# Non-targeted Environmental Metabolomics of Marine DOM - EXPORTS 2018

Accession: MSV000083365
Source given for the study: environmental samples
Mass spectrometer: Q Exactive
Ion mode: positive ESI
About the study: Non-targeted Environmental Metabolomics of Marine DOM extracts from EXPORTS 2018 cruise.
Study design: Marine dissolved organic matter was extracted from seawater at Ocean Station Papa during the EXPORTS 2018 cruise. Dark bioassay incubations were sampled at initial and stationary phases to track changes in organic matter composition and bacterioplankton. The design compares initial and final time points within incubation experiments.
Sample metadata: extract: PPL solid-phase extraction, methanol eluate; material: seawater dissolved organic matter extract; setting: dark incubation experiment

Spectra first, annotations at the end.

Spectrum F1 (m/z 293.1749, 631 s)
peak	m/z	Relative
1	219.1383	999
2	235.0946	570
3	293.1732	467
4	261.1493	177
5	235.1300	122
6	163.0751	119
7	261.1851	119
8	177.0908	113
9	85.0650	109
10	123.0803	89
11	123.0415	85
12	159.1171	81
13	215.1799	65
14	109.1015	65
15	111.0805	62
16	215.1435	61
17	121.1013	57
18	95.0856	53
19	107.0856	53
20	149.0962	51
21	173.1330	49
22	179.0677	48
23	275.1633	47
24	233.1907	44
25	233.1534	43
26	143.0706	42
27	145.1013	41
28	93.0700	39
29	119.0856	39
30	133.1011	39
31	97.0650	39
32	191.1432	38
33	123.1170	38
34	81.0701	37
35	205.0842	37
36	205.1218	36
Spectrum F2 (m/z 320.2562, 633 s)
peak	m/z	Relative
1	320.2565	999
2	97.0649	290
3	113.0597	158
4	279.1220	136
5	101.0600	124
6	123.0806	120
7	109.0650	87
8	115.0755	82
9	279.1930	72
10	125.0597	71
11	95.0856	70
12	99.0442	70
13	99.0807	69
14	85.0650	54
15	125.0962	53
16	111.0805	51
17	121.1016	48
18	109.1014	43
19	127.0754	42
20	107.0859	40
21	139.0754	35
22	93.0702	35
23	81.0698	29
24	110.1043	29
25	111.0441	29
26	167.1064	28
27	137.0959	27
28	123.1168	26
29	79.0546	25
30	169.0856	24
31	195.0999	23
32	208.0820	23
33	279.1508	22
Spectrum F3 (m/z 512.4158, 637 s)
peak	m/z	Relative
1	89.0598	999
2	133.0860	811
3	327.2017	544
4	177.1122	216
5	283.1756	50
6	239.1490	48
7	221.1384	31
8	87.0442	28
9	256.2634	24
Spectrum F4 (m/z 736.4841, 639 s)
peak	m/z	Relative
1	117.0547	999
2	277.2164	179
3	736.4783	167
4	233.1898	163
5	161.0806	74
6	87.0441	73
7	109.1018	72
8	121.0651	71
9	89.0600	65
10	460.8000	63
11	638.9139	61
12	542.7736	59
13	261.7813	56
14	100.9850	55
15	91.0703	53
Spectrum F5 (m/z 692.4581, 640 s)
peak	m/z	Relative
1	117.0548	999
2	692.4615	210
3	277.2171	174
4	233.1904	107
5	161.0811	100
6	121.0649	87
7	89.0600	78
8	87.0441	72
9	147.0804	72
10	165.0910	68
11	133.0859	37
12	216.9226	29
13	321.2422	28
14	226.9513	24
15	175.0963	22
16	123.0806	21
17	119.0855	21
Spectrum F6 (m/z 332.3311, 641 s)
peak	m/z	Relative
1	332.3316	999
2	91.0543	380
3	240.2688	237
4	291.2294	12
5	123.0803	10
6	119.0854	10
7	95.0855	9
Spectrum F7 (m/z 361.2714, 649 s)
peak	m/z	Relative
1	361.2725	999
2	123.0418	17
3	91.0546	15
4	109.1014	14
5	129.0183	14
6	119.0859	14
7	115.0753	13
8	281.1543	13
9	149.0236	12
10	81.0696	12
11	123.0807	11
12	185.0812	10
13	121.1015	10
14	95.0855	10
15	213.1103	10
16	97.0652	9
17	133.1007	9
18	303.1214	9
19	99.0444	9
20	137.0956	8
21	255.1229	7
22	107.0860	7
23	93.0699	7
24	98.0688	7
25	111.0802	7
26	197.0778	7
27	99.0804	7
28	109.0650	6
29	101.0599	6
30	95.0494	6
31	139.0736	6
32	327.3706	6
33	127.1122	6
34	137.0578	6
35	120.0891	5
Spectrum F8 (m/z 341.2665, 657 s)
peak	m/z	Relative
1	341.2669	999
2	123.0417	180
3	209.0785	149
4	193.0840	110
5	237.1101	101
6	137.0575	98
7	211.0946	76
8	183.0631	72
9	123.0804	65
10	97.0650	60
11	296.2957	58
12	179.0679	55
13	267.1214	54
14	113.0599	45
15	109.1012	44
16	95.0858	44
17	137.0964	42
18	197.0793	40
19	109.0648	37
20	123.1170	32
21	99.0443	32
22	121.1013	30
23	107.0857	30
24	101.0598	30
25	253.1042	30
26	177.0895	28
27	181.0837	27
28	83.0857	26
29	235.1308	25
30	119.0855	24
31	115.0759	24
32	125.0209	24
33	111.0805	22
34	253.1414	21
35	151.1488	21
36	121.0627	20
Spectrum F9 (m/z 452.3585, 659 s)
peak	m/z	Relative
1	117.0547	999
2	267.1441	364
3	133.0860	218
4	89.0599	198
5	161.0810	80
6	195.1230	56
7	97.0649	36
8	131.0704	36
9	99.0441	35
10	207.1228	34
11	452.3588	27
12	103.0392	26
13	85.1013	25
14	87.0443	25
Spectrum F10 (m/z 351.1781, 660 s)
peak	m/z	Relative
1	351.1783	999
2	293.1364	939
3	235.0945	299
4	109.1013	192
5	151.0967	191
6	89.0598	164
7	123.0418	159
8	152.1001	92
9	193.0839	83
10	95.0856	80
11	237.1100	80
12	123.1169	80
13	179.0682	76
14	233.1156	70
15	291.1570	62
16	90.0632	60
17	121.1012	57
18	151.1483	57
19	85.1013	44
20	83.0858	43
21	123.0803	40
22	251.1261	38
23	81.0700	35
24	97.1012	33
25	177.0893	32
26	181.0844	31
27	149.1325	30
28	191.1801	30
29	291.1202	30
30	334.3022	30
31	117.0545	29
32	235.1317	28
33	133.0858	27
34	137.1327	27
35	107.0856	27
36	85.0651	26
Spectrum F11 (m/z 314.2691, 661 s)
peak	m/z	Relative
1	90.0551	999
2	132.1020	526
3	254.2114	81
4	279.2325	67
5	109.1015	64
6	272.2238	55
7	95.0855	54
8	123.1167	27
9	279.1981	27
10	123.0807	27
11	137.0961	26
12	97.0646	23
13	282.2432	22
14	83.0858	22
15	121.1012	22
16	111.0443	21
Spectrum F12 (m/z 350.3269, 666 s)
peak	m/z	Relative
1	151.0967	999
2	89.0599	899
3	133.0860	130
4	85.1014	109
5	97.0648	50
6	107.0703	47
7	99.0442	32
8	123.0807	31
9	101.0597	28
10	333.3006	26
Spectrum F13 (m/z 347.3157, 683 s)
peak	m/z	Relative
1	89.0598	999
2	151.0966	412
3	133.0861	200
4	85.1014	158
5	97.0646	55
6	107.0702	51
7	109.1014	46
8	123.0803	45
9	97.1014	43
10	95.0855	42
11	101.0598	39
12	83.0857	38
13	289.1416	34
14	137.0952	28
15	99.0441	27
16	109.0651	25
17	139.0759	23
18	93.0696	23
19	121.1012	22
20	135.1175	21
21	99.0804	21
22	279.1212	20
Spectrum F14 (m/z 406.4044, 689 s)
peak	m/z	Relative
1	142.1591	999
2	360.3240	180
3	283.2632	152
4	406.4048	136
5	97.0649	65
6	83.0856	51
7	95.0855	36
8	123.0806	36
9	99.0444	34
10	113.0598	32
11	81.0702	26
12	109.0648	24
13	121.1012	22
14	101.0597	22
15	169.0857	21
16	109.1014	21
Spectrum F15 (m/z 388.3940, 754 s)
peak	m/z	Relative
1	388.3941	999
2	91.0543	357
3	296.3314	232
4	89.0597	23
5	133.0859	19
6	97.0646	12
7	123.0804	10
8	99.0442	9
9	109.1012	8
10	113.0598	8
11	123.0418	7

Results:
F1 (293.1749): Ion formula C17H25O4+; adduct and structure open.
Peak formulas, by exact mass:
- 85.0650: C5H9O+
- 95.0856: C7H11+
- 107.0856: C8H11+
- 109.1015: C8H13+
- 111.0805: C7H11O+
- 121.1013: C9H13+
- 143.0706: C7H11O3+
- 145.1013: C11H13+
- 149.0962: C10H13O+
- 159.1171: C12H15+
- 163.0751: C10H11O2+
- 173.1330: C13H17+
- 177.0908: C11H13O2+
- 215.1435: C15H19O+
- 215.1799: C16H23+
- 219.1383: C14H19O2+
- 233.1534: C15H21O2+
- 261.1493: C16H21O3+
- 293.1732: precursor
F2 (320.2562): Ion formula C18H35NNaO2+; adduct and structure open. Likely class: Fatty Acyls. Another ion of the same compound would help confirm this.
Peak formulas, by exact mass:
- 79.0546: C6H7+
- 81.0698: C6H9+
- 85.0650: C5H9O+
- 93.0702: C7H9+
- 95.0856: C7H11+
- 97.0649: C6H9O+
- 99.0442: C5H7O2+
- 99.0807: C6H11O+
- 101.0600: C5H9O2+
- 107.0859: C8H11+
- 109.0650: C7H9O+
- 109.1014: C8H13+
- 111.0441: C6H7O2+
- 111.0805: C7H11O+
- 113.0597: C6H9O2+
- 115.0755: C6H11O2+
- 121.1016: C9H13+
- 123.1168: C9H15+
- 125.0597: C7H9O2+
- 125.0962: C8H13O+
- 127.0754: C7H11O2+
- 137.0959: C9H13O+
- 139.0754: C8H11O2+
- 167.1064: C10H15O2+
- 320.2565: precursor
F3 (512.4158): C26H58NO8+; most likely C26H54O8 as [M+NH4]+. No structure assigned. Likely class: Organooxygen compounds.
Candidates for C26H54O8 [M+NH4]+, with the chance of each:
- Dodecylheptaglycol, CCCCCCCCCCCCOCCOCCOCCOCCOCCOCCOCCO (0.30)
- CCCCCCCCCCC(C)OCCOCCOCCOCCOCCOCCOCCO (in silico) (0.05)
- something else (0.65)
Peak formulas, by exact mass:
- 89.0598: C4H9O2+
- 133.0860: C6H13O3+
- 177.1122: C8H17O4+
- 239.1490: C10H23O6+
- 283.1756: C12H27O7+
- 327.2017: C14H31O8+
F4 (736.4841): C37H70NO13+; most likely C37H66O13 as [M+NH4]+. No structure assigned.
Candidates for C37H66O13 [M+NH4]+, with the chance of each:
- CCCCCCCCc1ccc(OCCOCCOCCOCCOCCOCCOCCOCCOCCOCCOCC(=O)OC)cc1 (0.21)
- COC(=O)COCCOCCOCCOCCOCCOCCOCCOCCOCCOCCOc1ccc(C(C)(C)CC(C)(C)C)cc1 (in silico) (0.07)
- something else (0.72)
Peak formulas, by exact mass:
- 87.0441: C4H7O2+
- 89.0600: C4H9O2+
- 109.1018: C8H13+
- 117.0547: C5H9O3+
- 121.0651: C8H9O+
- 161.0806: C7H13O4+
- 233.1898: C16H25O+
- 277.2164: C18H29O2+
- 736.4783: precursor
F5 (692.4581): C35H66NO12+; most likely C35H62O12 as [M+NH4]+. No structure assigned. Likely class: Benzene and substituted derivatives.
Candidates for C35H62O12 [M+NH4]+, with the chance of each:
- COC(=O)COCCOCCOCCOCCOCCOCCOCCOCCOCCOc1ccc(C(C)(C)CC(C)(C)C)cc1 (in silico) (0.20)
- CCCCCCCCc1ccc(OCCOCCOCCOCCOCCOCCOCCOCCOCCOCC(=O)OC)cc1 (0.06)
- something else (0.74)
Peak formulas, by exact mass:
- 87.0441: C4H7O2+
- 89.0600: C4H9O2+
- 117.0548: C5H9O3+
- 121.0649: C8H9O+
- 147.0804: C10H11O+
- 161.0811: C7H13O4+
- 165.0910: C10H13O2+
- 233.1904: C16H25O+
- 277.2171: C18H29O2+
- 692.4615: precursor
F6 (332.3311): Ion formula C23H42N+; adduct and structure open. Likely class: Benzene and substituted derivatives.
Peak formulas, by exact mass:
- 91.0543: C7H7+
- 240.2688: C16H34N+
- 332.3316: precursor
F7 (361.2714): C21H38NaO3+; most likely C21H38O3 as [M+Na]+. No structure assigned. Another ion of the same compound would help confirm this.
Peak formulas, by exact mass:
- 81.0696: C6H9+
- 91.0546: C7H7+
- 93.0699: C7H9+
- 95.0494: C6H7O+
- 95.0855: C7H11+
- 97.0652: C6H9O+
- 99.0444: C5H7O2+
- 99.0804: C6H11O+
- 101.0599: C5H9O2+
- 107.0860: C8H11+
- 109.0650: C7H9O+
- 109.1014: C8H13+
- 111.0802: C7H11O+
- 115.0753: C6H11O2+
- 119.0859: C9H11+
- 121.1015: C9H13+
- 123.0418: C5H8NaO2+
- 127.1122: C8H15O+
- 133.1007: C10H13+
- 137.0578: C6H10NaO2+
- 137.0956: C9H13O+
- 139.0736: C6H12NaO2+
- 361.2725: precursor
F8 (341.2665): C18H38NaO4+; most likely C18H38O4 as [M+Na]+. No structure assigned. Likely class: Organooxygen compounds. Another ion of the same compound would help confirm this.
Peak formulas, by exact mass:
- 83.0857: C6H11+
- 95.0858: C7H11+
- 97.0650: C6H9O+
- 99.0443: C5H7O2+
- 101.0598: C5H9O2+
- 107.0857: C8H11+
- 109.0648: C7H9O+
- 109.1012: C8H13+
- 111.0805: C7H11O+
- 113.0599: C6H9O2+
- 115.0759: C6H11O2+
- 119.0855: C9H11+
- 121.1013: C9H13+
- 123.1170: C9H15+
- 137.0964: C9H13O+
- 151.1488: C11H19+
- 341.2669: precursor
F9 (452.3585): C23H50NO7+; most likely C23H46O7 as [M+NH4]+. No structure assigned. Likely class: Carboxylic acids and derivatives.
Candidates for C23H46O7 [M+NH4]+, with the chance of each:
- CCCCCCCCCCCCOCCOCCOCCOCCOCC(=O)OC (0.18)
- something else (0.82)
Peak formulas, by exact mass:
- 89.0599: C4H9O2+
- 117.0547: C5H9O3+
- 133.0860: C6H13O3+
- 161.0810: C7H13O4+
- 195.1230: C8H19O5+
- 267.1441: C11H23O7+
- 452.3588: precursor
F10 (351.1781): C17H28NaO6+; most likely C17H28O6 as [M+Na]+. No structure assigned.
Peak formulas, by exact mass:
- 83.0858: C6H11+
- 85.1013: C6H13+
- 89.0598: C4H9O2+
- 95.0856: C7H11+
- 109.1013: C8H13+
- 121.1012: C9H13+
- 123.0418: C5H8NaO2+
- 123.1169: C9H15+
- 151.0967: C6H15O4+
- 151.1483: C11H19+
- 179.0682: C8H12NaO3+
- 193.0839: C9H14NaO3+
- 233.1156: C12H18NaO3+
- 235.0945: C11H16NaO4+
- 237.1100: C11H18NaO4+
- 251.1261: C12H20NaO4+
- 291.1570: C15H24NaO4+
- 293.1364: C14H22NaO5+
- 351.1783: precursor
F11 (314.2691): C18H36NO3+; most likely C18H35NO3 as [M+H]+. No structure assigned. Likely class: Carboxylic acids and derivatives.
Peak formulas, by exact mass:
- 90.0551: C3H8NO2+
- 95.0855: C7H11+
- 109.1015: C8H13+
- 132.1020: C6H14NO2+
- 254.2114: C15H28NO2+
- 279.2325: C18H31O2+
F12 (350.3269): C19H44NO4+; most likely C19H40O4 as [M+NH4]+. No structure assigned. Likely class: Organooxygen compounds.
Candidates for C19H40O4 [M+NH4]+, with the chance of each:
- 2-[2-(2-tridecoxyethoxy)ethoxy]ethanol, CCCCCCCCCCCCCOCCOCCOCCO (0.50)
- 2-[2-(2-tridecan-2-yloxyethoxy)ethoxy]ethanol, CCCCCCCCCCCC(C)OCCOCCOCCO (0.09)
- something else (0.41)
Peak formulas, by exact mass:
- 85.1014: C6H13+
- 97.0648: C6H9O+
- 107.0703: C4H11O3+
- 151.0967: C6H15O4+
F13 (347.3157): Ion formula C20H43O4+; adduct and structure open. Likely class: Organooxygen compounds.
Peak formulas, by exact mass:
- 85.1014: C6H13+
- 95.0855: C7H11+
- 97.0646: C6H9O+
- 97.1014: C7H13+
- 107.0702: C4H11O3+
- 109.1014: C8H13+
- 151.0966: C6H15O4+
F14 (406.4044): Ion formula C27H52NO+; adduct and structure open. Likely class: Fatty Acyls.
Peak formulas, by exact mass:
- 83.0856: C6H11+
- 97.0649: C6H9O+
- 142.1591: C9H20N+
- 406.4048: precursor
F15 (388.3940): N-Benzyldimethylstearyl ammonium, CCCCCCCCCCCCCCCCCC[N+](C)(C)Cc1ccccc1 or a close isomer (C27H50N, [M]+). Likely class: Benzene and substituted derivatives.
Candidates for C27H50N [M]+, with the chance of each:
- N-Benzyldimethylstearyl ammonium, CCCCCCCCCCCCCCCCCC[N+](C)(C)Cc1ccccc1 (0.98)
- something else (0.02)
Peak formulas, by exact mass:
- 91.0543: C7H7+
- 296.3314: C20H42N+
- 388.3941: precursor
